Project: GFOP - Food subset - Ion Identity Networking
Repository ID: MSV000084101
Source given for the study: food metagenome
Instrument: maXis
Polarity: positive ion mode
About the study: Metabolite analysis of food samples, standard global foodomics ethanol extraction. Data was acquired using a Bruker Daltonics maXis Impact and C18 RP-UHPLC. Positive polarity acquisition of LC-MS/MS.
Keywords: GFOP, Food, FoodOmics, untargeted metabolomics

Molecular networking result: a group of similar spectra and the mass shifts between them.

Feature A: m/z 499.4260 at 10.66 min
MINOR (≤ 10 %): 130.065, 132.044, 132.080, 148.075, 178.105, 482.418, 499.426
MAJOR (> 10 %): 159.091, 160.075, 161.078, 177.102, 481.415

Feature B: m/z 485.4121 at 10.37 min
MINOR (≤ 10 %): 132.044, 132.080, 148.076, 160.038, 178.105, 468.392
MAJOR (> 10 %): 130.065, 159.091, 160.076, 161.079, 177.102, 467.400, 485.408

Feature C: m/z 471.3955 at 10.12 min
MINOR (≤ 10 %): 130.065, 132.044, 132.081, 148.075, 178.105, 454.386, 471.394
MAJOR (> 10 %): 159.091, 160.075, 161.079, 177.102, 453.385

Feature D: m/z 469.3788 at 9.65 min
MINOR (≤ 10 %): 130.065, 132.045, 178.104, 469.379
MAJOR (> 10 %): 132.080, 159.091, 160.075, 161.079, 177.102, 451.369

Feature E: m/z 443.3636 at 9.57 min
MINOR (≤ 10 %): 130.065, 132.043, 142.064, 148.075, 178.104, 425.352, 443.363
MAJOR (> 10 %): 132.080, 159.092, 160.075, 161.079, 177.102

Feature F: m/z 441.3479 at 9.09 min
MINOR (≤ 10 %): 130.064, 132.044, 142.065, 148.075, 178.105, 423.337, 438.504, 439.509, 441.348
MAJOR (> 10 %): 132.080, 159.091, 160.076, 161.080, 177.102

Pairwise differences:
A - C: 28.030 (+C2H4)
C - E: 28.032 (+C2H4)
C - D: 2.017 (+H2)
C - F: 30.048 (+C2H6)
B - C: 14.017 (+CH2)

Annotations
C: C30H50N2O2, [M+H]+: N-arachinoyl-5-hydroxytryptamide or an isomer (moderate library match). CCCCCCCCCCCCCCCCCCCC(=O)NCCc1c[nH]c2ccc(O)cc12 Branching and double-bond position are not determined by this spectrum.
A: Putatively N-behenoyl-5-hydroxytryptamide (C32H54N2O2, [M+H]+): c12cc(O)ccc1[nH]cc2CCNC(=O)CCCCCCCCCCCCCCCCCCCCC Chain isomers are possible.
E: Ion C28H47N2O2+, likely [M+H]+ of C28H46N2O2; structure open. Likely class: Indoles and derivatives. (p = 0.97)
D: Ion C30H49N2O2+, likely [M+H]+ of C30H48N2O2; structure open. Likely class: Indoles and derivatives. (p = 0.99)
F: Level 3: C28H44N2O2 | [M+H]+ | FA 18:1 amide of serotonin or isomer. The chain is known only by its carbons and double bonds.
B: [M+H]+ of C31H52N2O2; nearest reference CCCCCCCCCCCCCCCCCCCCC(=O)NCCc1c[nH]c2ccc(O)cc12, or a close isomer. Chain isomers are possible.
